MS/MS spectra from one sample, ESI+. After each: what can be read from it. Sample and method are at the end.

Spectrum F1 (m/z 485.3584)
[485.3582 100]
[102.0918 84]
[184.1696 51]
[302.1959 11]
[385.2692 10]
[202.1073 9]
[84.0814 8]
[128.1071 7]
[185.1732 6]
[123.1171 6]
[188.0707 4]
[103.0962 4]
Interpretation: Ion C26H49N2O6+, likely [M+H]+ of C26H48N2O6; structure open. Likely class: Piperidines. RT 68 s.
Possible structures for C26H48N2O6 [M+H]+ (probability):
- CC1(C)CC(OC(=O)CCC(=O)OC2CC(C)(C)N(CCO)C(C)(C)C2)CC(C)(C)N1CCO, p=0.49
- CCON1C(C)(C)CC(OC(=O)CCC(=O)OC2CC(C)(C)N(OCC)C(C)(C)C2)CC1(C)C, p=0.05
- not listed, p=0.46
Peak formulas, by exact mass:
- 485.3582 precursor
- 385.2692 C20H37N2O5+
- 302.1959 C15H28NO5+
- 202.1073 C9H16NO4+
- 188.0707 C11H10NO2+
- 184.1696 C11H22NO+
- 128.1071 C7H14NO+
- 123.1171 C9H15+
- 102.0918 C5H12NO+
- 84.0814 C5H10N+

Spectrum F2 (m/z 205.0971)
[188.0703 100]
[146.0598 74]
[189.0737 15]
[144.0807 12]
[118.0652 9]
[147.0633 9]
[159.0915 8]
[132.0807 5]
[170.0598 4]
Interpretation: Tryptophan, C11H12N2O2, [M+H]+, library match (level 2). SMILES NC(Cc1c[nH]c2ccccc12)C(=O)O The spectrum does not separate it from O=C(O)CNCc1c[nH]c2ccccc12. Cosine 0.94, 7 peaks. RT 63 s.
Peak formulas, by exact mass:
- 188.0703 C11H10NO2+
- 170.0598 C11H8NO+
- 159.0915 C10H11N2+
- 146.0598 C9H8NO+
- 144.0807 C10H10N+
- 132.0807 C9H10N+
- 118.0652 C8H8N+

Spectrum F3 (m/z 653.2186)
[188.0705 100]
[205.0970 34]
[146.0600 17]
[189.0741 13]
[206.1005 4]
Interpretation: Not annotated. RT 66 s.

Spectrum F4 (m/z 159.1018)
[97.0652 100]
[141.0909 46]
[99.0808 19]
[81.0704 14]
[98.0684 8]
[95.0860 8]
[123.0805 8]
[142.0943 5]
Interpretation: Ion C8H15O3+, likely [M+H]+ of C8H14O3; structure open. RT 71 s.
Peak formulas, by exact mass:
- 141.0909 C8H13O2+
- 99.0808 C6H11O+
- 97.0652 C6H9O+
- 95.0860 C7H11+
- 81.0704 C6H9+

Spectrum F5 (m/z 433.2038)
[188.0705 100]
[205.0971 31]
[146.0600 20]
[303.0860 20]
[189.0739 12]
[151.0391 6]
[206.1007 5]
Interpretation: Unassigned. RT 65 s.

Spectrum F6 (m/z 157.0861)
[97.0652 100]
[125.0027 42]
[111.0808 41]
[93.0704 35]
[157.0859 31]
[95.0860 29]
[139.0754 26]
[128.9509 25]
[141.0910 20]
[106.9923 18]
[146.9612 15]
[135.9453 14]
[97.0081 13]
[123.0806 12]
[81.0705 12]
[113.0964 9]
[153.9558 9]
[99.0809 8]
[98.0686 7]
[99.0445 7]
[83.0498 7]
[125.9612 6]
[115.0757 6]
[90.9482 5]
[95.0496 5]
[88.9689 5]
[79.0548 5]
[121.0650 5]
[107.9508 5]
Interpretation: Composition C8H13O3+; not identified further. RT 77 s.
Peak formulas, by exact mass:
- 157.0859 precursor
- 139.0754 C8H11O2+
- 121.0650 C8H9O+
- 115.0757 C6H11O2+
- 113.0964 C7H13O+
- 111.0808 C7H11O+
- 99.0809 C6H11O+
- 99.0445 C5H7O2+
- 97.0652 C6H9O+
- 95.0860 C7H11+
- 95.0496 C6H7O+
- 93.0704 C7H9+
- 83.0498 C5H7O+
- 81.0705 C6H9+
- 79.0548 C6H7+

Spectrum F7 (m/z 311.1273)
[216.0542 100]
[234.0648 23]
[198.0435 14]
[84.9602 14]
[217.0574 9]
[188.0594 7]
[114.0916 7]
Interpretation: No annotation. RT 67 s.

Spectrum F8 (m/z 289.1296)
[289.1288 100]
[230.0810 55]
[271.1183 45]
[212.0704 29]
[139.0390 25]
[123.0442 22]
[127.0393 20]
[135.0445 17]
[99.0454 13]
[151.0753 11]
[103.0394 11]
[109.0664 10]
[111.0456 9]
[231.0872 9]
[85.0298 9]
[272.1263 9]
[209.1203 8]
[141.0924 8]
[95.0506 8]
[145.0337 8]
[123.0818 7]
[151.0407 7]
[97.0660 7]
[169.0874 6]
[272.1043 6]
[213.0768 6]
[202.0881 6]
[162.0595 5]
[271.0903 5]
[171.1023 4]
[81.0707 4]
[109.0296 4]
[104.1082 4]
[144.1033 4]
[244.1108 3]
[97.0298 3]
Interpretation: Formula only (level 4): C14H16N4O3, [M+H]+. RT 74 s.
Peak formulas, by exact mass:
- 289.1288 precursor
- 272.1263 C14H16N4O2+•
- 271.1183 C14H15N4O2+
- 230.0810 C13H12NO3+
- 213.0768 C11H9N4O+
- 212.0704 C13H10NO2+
- 151.0753 C9H11O2+
- 139.0390 C7H7O3+
- 135.0445 C8H7O2+
- 127.0393 C6H7O3+
- 123.0442 C7H7O2+
- 103.0394 C4H7O3+
- 81.0707 C6H9+

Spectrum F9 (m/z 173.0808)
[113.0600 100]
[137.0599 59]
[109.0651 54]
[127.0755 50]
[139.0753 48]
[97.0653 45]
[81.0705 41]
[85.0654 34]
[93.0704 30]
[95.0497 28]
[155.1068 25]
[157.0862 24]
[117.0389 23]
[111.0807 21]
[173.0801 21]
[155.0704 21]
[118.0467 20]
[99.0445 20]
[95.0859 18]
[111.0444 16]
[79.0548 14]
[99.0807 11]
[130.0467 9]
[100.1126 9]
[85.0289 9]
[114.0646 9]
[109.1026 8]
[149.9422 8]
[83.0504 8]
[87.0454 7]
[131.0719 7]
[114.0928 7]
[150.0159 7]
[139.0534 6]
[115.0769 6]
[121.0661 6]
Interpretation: Composition C8H13O4+; not identified further. RT 73 s.
Peak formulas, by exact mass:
- 173.0801 precursor
- 155.0704 C8H11O3+
- 137.0599 C8H9O2+
- 127.0755 C7H11O2+
- 113.0600 C6H9O2+
- 111.0807 C7H11O+
- 111.0444 C6H7O2+
- 109.0651 C7H9O+
- 99.0807 C6H11O+
- 99.0445 C5H7O2+
- 97.0653 C6H9O+
- 95.0859 C7H11+
- 95.0497 C6H7O+
- 93.0704 C7H9+
- 85.0654 C5H9O+
- 85.0289 C4H5O2+
- 81.0705 C6H9+
- 79.0548 C6H7+

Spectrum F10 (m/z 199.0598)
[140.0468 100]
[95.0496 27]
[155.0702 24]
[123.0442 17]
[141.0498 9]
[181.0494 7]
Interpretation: Syringic acid, C9H10O5, [M+H]+, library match (level 2). SMILES COc1cc(C(=O)O)cc(OC)c1O. RT 64 s.
Peak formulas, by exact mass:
- 181.0494 C9H9O4+
- 155.0702 C8H11O3+
- 140.0468 C7H8O3+•
- 123.0442 C7H7O2+
- 95.0496 C6H7O+

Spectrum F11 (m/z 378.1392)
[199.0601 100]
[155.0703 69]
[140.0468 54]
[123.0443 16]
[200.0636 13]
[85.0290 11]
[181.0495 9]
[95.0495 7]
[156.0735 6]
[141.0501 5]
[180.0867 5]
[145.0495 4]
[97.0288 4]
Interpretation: [M+NH4]+ of C15H20O10: Glucosyringic acid, COc1cc(C(=O)O)cc(OC)c1OC1OC(CO)C(O)C(O)C1O, or an isomer much like it. RT 60 s.
Possible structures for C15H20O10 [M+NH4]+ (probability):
- Glucosyringic acid, COc1cc(C(=O)O)cc(OC)c1OC1OC(CO)C(O)C(O)C1O, p=0.40
- Benzoic acid + 1O, 2MeO, O-Hex, COc1cc(C(=O)OC2OC(CO)C(O)C(O)C2O)cc(OC)c1O, p=0.12
- not listed, p=0.48
Peak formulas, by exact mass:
- 199.0601 C9H11O5+
- 181.0495 C9H9O4+
- 180.0867 C6H14NO5+
- 155.0703 C8H11O3+
- 145.0495 C6H9O4+
- 140.0468 C7H8O3+•
- 123.0443 C7H7O2+
- 97.0288 C5H5O2+
- 95.0495 C6H7O+
- 85.0290 C4H5O2+

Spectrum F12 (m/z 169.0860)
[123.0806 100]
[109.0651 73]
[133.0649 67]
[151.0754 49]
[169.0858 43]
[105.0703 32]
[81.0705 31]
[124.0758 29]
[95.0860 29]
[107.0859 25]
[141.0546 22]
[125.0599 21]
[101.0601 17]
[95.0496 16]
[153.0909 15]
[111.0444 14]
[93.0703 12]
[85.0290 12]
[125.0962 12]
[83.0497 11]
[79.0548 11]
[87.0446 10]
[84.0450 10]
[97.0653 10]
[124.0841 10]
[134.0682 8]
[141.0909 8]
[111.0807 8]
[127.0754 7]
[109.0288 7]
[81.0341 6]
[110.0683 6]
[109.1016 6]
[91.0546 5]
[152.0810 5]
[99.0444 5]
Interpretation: Composition C9H13O3+; not identified further. RT 74 s.
Peak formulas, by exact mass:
- 169.0858 precursor
- 151.0754 C9H11O2+
- 141.0909 C8H13O2+
- 141.0546 C7H9O3+
- 133.0649 C9H9O+
- 127.0754 C7H11O2+
- 125.0599 C7H9O2+
- 111.0807 C7H11O+
- 111.0444 C6H7O2+
- 109.0651 C7H9O+
- 109.0288 C6H5O2+
- 107.0859 C8H11+
- 105.0703 C8H9+
- 101.0601 C5H9O2+
- 99.0444 C5H7O2+
- 97.0653 C6H9O+
- 95.0860 C7H11+
- 95.0496 C6H7O+
- 93.0703 C7H9+
- 91.0546 C7H7+
- 87.0446 C4H7O2+
- 85.0290 C4H5O2+
- 83.0497 C5H7O+
- 81.0705 C6H9+
- 81.0341 C5H5O+
- 79.0548 C6H7+

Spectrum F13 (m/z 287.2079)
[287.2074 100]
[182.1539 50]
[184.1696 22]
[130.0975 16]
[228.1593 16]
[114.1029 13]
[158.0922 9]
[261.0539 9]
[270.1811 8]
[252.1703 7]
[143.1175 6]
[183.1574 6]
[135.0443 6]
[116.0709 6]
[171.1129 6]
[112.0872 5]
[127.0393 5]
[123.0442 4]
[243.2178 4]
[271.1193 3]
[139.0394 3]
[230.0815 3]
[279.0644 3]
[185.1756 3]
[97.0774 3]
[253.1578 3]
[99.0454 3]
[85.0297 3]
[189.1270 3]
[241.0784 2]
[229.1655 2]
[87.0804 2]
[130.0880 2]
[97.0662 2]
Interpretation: Best ion formula, uncertain: C13H27N4O3+. RT 69 s.
Peak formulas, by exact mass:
- 287.2074 precursor
- 270.1811 C13H24N3O3+
- 252.1703 C13H22N3O2+
- 243.2178 C12H27N4O+
- 228.1593 C12H22NO3+
- 184.1696 C11H22NO+
- 182.1539 C11H20NO+
- 171.1129 C8H15N2O2+
- 158.0922 C6H12N3O2+
- 143.1175 C7H15N2O+
- 139.0394 C7H7O3+
- 135.0443 C8H7O2+
- 130.0975 C5H12N3O+
- 127.0393 C6H7O3+
- 123.0442 C7H7O2+
- 116.0709 C5H10NO2+
- 114.1029 C5H12N3+
- 112.0872 C5H10N3+
- 87.0804 C5H11O+

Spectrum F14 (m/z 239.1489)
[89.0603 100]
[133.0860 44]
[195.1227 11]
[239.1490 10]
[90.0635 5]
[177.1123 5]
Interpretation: Composition C10H23O6+; not identified further. Possibly formed in the source. RT 79 s.
Peak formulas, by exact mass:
- 239.1490 precursor
- 195.1227 C8H19O5+
- 177.1123 C8H17O4+
- 133.0860 C6H13O3+
- 89.0603 C4H9O2+

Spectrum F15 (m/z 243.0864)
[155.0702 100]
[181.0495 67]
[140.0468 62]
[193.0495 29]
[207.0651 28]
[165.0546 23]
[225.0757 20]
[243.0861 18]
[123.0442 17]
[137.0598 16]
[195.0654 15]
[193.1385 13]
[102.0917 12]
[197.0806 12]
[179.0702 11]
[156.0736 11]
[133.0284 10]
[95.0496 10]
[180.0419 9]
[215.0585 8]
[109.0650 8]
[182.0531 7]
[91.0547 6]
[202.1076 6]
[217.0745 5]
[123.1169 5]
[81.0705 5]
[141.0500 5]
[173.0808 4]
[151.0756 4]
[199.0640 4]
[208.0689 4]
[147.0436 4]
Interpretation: Ion C11H15O6+, likely [M+H]+ of C11H14O6; structure open. RT 78 s.
Possible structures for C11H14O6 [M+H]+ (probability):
- 2,3-dihydroxy-1-(4-hydroxy-3,5-dimethoxyphenyl)propan-1-one, COc1cc(C(=O)C(O)CO)cc(OC)c1O, p=0.48
- methyl 2-hydroxy-2-(4-hydroxy-3,5-dimethoxyphenyl)acetate, COC(=O)C(O)c1cc(OC)c(O)c(OC)c1, p=0.04
- not listed, p=0.48
Peak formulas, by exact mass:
- 243.0861 precursor
- 225.0757 C11H13O5+
- 207.0651 C11H11O4+
- 197.0806 C10H13O4+
- 195.0654 C10H11O4+
- 193.0495 C10H9O4+
- 181.0495 C9H9O4+
- 179.0702 C10H11O3+
- 173.0808 C8H13O4+
- 165.0546 C9H9O3+
- 155.0702 C8H11O3+
- 151.0756 C9H11O2+
- 147.0436 C9H7O2+
- 140.0468 C7H8O3+•
- 137.0598 C8H9O2+
- 133.0284 C8H5O2+
- 123.0442 C7H7O2+
- 109.0650 C7H9O+
- 95.0496 C6H7O+
- 91.0547 C7H7+
- 81.0705 C6H9+

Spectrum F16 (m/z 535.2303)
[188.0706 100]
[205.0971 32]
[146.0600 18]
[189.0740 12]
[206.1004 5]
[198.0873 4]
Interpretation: No annotation. RT 65 s.

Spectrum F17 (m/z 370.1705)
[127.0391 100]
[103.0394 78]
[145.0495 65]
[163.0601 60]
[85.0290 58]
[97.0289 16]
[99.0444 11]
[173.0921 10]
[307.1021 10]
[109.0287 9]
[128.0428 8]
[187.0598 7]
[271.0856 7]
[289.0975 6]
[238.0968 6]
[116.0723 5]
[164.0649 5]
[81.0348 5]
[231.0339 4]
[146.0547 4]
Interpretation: Ion C14H28NO10+, likely [M+NH4]+ of C14H24O10; structure open. RT 72 s.
Possible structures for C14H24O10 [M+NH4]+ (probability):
- CCOC1OC(COC(=O)CC(C)(O)CC(=O)O)C(O)C(O)C1O, p=0.23
- CCOC1OC(CO)C(OC(=O)CC(C)(O)CC(=O)O)C(O)C1O, p=0.07
- not listed, p=0.70
Peak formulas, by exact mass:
- 307.1021 C12H19O9+
- 231.0339 C5H11O10+
- 187.0598 C8H11O5+
- 163.0601 C6H11O5+
- 145.0495 C6H9O4+
- 127.0391 C6H7O3+
- 109.0287 C6H5O2+
- 103.0394 C4H7O3+
- 99.0444 C5H7O2+
- 97.0289 C5H5O2+
- 85.0290 C4H5O2+

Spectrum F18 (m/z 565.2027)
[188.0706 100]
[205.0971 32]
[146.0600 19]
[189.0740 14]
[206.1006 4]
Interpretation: No annotation. RT 65 s.

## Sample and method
Listed for the study as a whole: Homo sapiens, environmental samples
MS platform: Orbitrap (Q-Exactive)
Study design: Runs are organised into five groups on two plates, with blanks and QC runs.
Preparation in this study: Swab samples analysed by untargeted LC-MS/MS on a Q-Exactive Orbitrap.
Material: swab
